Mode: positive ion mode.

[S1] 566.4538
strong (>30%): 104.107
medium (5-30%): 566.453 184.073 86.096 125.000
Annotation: Ion formula C30H65NO6P+; adduct and structure open. Likely class: Glycerophospholipids. It comes off at 486 s.
Annotated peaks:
- 86.096 = C5H12N+
- 104.107 = C5H14NO+
- 125.000 = C2H6O4P+
- 184.073 = C5H15NO4P+
- 566.453 = C30H65NO6P+ precursor

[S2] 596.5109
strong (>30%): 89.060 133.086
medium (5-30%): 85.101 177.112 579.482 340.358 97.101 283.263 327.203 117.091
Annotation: Ion C32H70NO8+, likely [M+NH4]+ of C32H66O8; structure open. Likely class: Organooxygen compounds. It comes off at 552 s.
Annotated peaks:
- 85.101 = C6H13+
- 97.101 = C7H13+
- 117.091 = C6H13O2+
- 283.263 = C18H35O2+
- 327.203 = C14H31O8+
- 579.482 = C32H67O8+
Possible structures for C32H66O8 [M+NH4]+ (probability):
- CCCCCCCCCCCCCCCCCCOCCOCCOCCOCCOCCOCCOCCO: 0.51
- not listed: 0.49

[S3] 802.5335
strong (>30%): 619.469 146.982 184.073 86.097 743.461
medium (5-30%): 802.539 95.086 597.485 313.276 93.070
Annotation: Ion C44H78NNaO8P+, likely [M+Na]+ of C44H78NO8P; structure open. Likely class: Glycerophospholipids. It comes off at 480 s.
Annotated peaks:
- 86.097 = C5H12N+
- 93.070 = C7H9+
- 95.086 = C7H11+
- 146.982 = C2H5NaO4P+
- 313.276 = C19H37O3+
- 743.461 = C41H69NaO8P+
- 802.539 = C44H78NNaO8P+ precursor

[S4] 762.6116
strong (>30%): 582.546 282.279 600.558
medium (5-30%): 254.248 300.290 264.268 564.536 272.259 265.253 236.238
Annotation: Ion C42H84NO10+, likely [M+H]+ of C42H83NO10; structure open. Likely class: Sphingolipids. It comes off at 620 s.
Annotated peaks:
- 236.238 = C16H30N+
- 254.248 = C16H32NO+
- 264.268 = C18H34N+
- 265.253 = C18H33O+
- 272.259 = C16H34NO2+
- 282.279 = C18H36NO+
- 300.290 = C18H38NO2+
- 564.536 = C36H70NO3+
- 582.546 = C36H72NO4+
- 600.558 = C36H74NO5+

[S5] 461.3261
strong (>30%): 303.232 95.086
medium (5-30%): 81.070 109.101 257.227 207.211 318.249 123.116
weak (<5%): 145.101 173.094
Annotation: Formula only (level 4): ion C28H45O5+; adduct uncertain. It comes off at 478 s.
Annotated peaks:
- 81.070 = C6H9+
- 95.086 = C7H11+
- 109.101 = C8H13+
- 123.116 = C9H15+
- 145.101 = C11H13+
- 207.211 = C15H27+
- 257.227 = C19H29+
- 303.232 = C20H31O2+

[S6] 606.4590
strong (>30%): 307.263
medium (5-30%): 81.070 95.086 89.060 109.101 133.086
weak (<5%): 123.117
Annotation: Ion C32H64NO9+, likely [M+NH4]+ of C32H60O9; structure open. Likely class: Fatty Acyls. It comes off at 409 s.
Annotated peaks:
- 81.070 = C6H9+
- 95.086 = C7H11+
- 109.101 = C8H13+
- 307.263 = C20H35O2+
Possible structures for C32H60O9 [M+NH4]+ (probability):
- CCCCCC=CCC=CCCCCCCCC(=O)OCCOCCOCCOCCOCCOCCOCCO (in silico): 0.18
- not listed: 0.82

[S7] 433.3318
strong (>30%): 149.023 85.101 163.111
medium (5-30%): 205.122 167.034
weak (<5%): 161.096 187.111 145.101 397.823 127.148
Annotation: Ion formula C27H45O4+; adduct and structure open. It comes off at 588 s.
Annotated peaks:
- 85.101 = C6H13+
- 149.023 = C8H5O3+
- 161.096 = C11H13O+
- 163.111 = C11H15O+
- 167.034 = C8H7O4+
- 205.122 = C13H17O2+

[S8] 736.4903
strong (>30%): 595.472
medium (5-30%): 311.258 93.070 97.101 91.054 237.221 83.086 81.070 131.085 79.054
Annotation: Ion formula C41H71NO8P+; adduct and structure open. Likely class: Glycerophospholipids. It comes off at 592 s.
Annotated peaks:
- 79.054 = C6H7+
- 81.070 = C6H9+
- 83.086 = C6H11+
- 91.054 = C7H7+
- 93.070 = C7H9+
- 97.101 = C7H13+
- 131.085 = C10H11+
- 237.221 = C16H29O+
- 311.258 = C19H35O3+
- 595.472 = C39H63O4+

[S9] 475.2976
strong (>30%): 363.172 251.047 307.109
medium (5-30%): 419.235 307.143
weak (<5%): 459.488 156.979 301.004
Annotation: Ion C28H44O4P+, likely [M+H]+ of C28H43O4P; structure open. Likely class: Organic phosphoric acids and derivatives. It comes off at 609 s.
Annotated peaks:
- 251.047 = C12H12O4P+
- 307.109 = C16H20O4P+
- 363.172 = C20H28O4P+
- 419.235 = C24H36O4P+
Possible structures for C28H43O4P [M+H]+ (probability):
- bis(2,4-ditert-butylphenyl) hydrogen phosphate, CC(C)(C)c1ccc(OP(=O)(O)Oc2ccc(C(C)(C)C)cc2C(C)(C)C)c(C(C)(C)C)c1: 0.35
- not listed: 0.65

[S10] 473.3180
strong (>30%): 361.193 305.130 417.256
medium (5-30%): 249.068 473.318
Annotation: Ion C29H46O3P+, likely [M+H]+ of C29H45O3P; structure open. It comes off at 544 s.
Annotated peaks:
- 249.068 = C13H14O3P+
- 305.130 = C17H22O3P+
- 361.193 = C21H30O3P+
- 417.256 = C25H38O3P+
- 473.318 = C29H46O3P+ precursor
Possible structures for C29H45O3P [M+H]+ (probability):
- CC(C)(C)c1ccc(OP(C)(=O)Oc2ccc(C(C)(C)C)cc2C(C)(C)C)c(C(C)(C)C)c1: 0.25
- bis(2,4-ditert-butylphenyl) methyl phosphite, COP(Oc1ccc(C(C)(C)C)cc1C(C)(C)C)Oc1ccc(C(C)(C)C)cc1C(C)(C)C: 0.14
- Cc1cc(C(C)(C)C)c(OP(O)Oc2ccc(C(C)(C)C)cc2C(C)(C)C)c(C(C)(C)C)c1: 0.11
- not listed: 0.50

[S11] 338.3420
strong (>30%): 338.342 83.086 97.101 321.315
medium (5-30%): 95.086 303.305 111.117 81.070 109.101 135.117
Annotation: Ion formula C22H44NO+; adduct and structure open. Likely class: Fatty Acyls. May be an in-source fragment. It comes off at 546 s.
Annotated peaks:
- 81.070 = C6H9+
- 83.086 = C6H11+
- 95.086 = C7H11+
- 97.101 = C7H13+
- 109.101 = C8H13+
- 111.117 = C8H15+
- 135.117 = C10H15+
- 303.305 = C22H39+
- 321.315 = C22H41O+
- 338.342 = C22H44NO+ precursor

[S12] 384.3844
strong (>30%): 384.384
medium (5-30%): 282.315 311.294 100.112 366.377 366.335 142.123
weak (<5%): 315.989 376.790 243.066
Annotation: Ion formula C24H50NO2+; adduct and structure open. It comes off at 419 s.
Annotated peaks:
- 100.112 = C6H14N+
- 142.123 = C8H16NO+
- 282.315 = C19H40N+
- 311.294 = C20H39O2+
- 384.384 = C24H50NO2+ precursor
Possible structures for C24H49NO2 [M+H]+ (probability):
- Diethylaminoethyl stearate, CCCCCCCCCCCCCCCCCC(=O)OCCN(CC)CC: 0.27
- 8-(hexadecylamino)octanoic acid, CCCCCCCCCCCCCCCCNCCCCCCCC(=O)O: 0.16
- not listed: 0.57

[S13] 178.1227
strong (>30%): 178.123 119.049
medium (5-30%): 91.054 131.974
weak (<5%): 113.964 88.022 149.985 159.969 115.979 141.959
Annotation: Ion formula C11H16NO+; adduct and structure open. It comes off at 881 s.
Annotated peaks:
- 91.054 = C7H7+
- 119.049 = C8H7O+
- 178.123 = C11H16NO+ precursor
Possible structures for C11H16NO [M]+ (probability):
- [(E)-2-(4-hydroxyphenyl)ethenyl]-trimethylazanium, C[N+](C)(C)C=Cc1ccc(O)cc1: 0.12
- trimethyl(phenacyl)azanium, C[N+](C)(C)CC(=O)c1ccccc1: 0.10
- trimethyl-(4-methylbenzoyl)azanium, Cc1ccc(C(=O)[N+](C)(C)C)cc1: 0.06
- (2-formylphenyl)methyl-trimethylazanium, C[N+](C)(C)Cc1ccccc1C=O: 0.05
- not listed: 0.67

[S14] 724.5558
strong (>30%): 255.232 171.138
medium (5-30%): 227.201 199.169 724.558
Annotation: Ion C38H78NO11+, likely [M+NH4]+ of C38H74O11; structure open. Likely class: Glycerolipids. It comes off at 573 s.
Annotated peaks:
- 171.138 = C10H19O2+
- 199.169 = C12H23O2+
- 227.201 = C14H27O2+
- 255.232 = C16H31O2+
- 724.558 = C38H78NO11+ precursor
Possible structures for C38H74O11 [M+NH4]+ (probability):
- CCCCCCCCCCCCCC(=O)OCCOCCOCCOCCOCCOCCOCCOCCOC(=O)CCCCCCC (in silico): 0.18
- CCCCCCCCCCCC(=O)OCCOCCOCCOCCOCCOCCOCCOCCOC(=O)CCCCCCCCC: 0.04
- not listed: 0.78

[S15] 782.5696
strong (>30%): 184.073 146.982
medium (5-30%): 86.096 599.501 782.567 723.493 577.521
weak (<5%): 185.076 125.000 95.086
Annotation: Ion formula C42H82NNaO8P+; adduct and structure open. It comes off at 467 s.
Annotated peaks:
- 86.096 = C5H12N+
- 95.086 = C7H11+
- 146.982 = C2H5NaO4P+
- 577.521 = C37H69O4+
- 723.493 = C39H73NaO8P+
- 782.567 = C42H82NNaO8P+ precursor

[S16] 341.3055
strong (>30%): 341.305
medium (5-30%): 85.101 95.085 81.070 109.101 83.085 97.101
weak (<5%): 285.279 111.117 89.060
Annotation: Ion formula C21H41O3+; adduct and structure open. Likely class: Glycerolipids. It comes off at 474 s.
Annotated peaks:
- 81.070 = C6H9+
- 83.085 = C6H11+
- 85.101 = C6H13+
- 95.085 = C7H11+
- 97.101 = C7H13+
- 109.101 = C8H13+
- 111.117 = C8H15+
- 285.279 = C18H37O2+
- 341.305 = C21H41O3+ precursor

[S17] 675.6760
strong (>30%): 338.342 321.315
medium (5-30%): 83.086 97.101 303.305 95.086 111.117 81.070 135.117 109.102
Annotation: Ion formula C44H87N2O2+; adduct and structure open. Likely class: Fatty Acyls. It comes off at 545 s.
Annotated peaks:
- 81.070 = C6H9+
- 83.086 = C6H11+
- 95.086 = C7H11+
- 97.101 = C7H13+
- 109.102 = C8H13+
- 111.117 = C8H15+
- 135.117 = C10H15+
- 303.305 = C22H39+
- 321.315 = C22H41O+
- 338.342 = C22H44NO+

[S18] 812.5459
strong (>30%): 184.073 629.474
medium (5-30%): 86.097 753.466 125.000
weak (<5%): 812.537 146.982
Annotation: Ion formula C44H79NO10P+; adduct and structure open. Likely class: Glycerophospholipids. It comes off at 494 s.
Annotated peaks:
- 86.097 = C5H12N+
- 125.000 = C2H6O4P+
- 184.073 = C5H15NO4P+
- 753.466 = C41H70O10P+
- 812.537 = C44H79NO10P+ precursor

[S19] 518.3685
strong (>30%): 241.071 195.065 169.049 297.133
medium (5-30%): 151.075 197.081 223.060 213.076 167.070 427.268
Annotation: Ion C27H52NO8+, likely [M+NH4]+ of C27H48O8; structure open. It comes off at 467 s.
Annotated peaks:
- 151.075 = C9H11O2+
- 167.070 = C9H11O3+
- 169.049 = C8H9O4+
- 195.065 = C10H11O4+
- 197.081 = C10H13O4+
- 213.076 = C10H13O5+
- 223.060 = C11H11O5+
- 241.071 = C11H13O6+

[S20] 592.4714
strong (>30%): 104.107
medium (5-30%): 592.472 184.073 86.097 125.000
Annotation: [M+H]+ of LPC O-24:1, C32H66NO6P. It comes off at 500 s.
Annotated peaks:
- 86.097 = C5H12N+
- 104.107 = C5H14NO+
- 125.000 = C2H6O4P+
- 184.073 = C5H15NO4P+
- 592.472 = C32H67NO6P+ precursor

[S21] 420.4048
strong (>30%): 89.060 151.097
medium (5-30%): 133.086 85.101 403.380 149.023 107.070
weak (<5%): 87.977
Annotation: Ion C24H54NO4+, likely [M+NH4]+ of C24H50O4; structure open. It comes off at 564 s.
Annotated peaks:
- 85.101 = C6H13+
- 107.070 = C4H11O3+
- 151.097 = C6H15O4+
- 403.380 = C24H51O4+
Possible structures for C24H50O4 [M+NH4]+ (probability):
- 2-[2-(2-octadecoxyethoxy)ethoxy]ethanol, CCCCCCCCCCCCCCCCCCOCCOCCOCCO: 0.61
- CC(C)CCCCCCCCCCCCCCCOCCOCCOCCO (in silico): 0.03
- not listed: 0.36

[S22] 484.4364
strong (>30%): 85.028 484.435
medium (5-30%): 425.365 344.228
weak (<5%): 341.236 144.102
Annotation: Lipid: CAR 22:0 (C29H57NO4, [M+H]+). It comes off at 480 s.
Annotated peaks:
- 85.028 = C4H5O2+
- 425.365 = C26H49O4+
- 484.435 = C29H58NO4+ precursor

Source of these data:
Sample origin: Tunicata
MS platform: Q Exactive
Preparation in this study: Frozen tunicate tissue extracted with dichloromethane-methanol (2:1); reverse phase C18 LC, ESI positive, Q Exactive.
Extract: dichloromethane-methanol (2:1)
Strain: Didemnum sp - Black and cream patch
Method: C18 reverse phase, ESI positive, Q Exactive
Material: tunicate tissue
Data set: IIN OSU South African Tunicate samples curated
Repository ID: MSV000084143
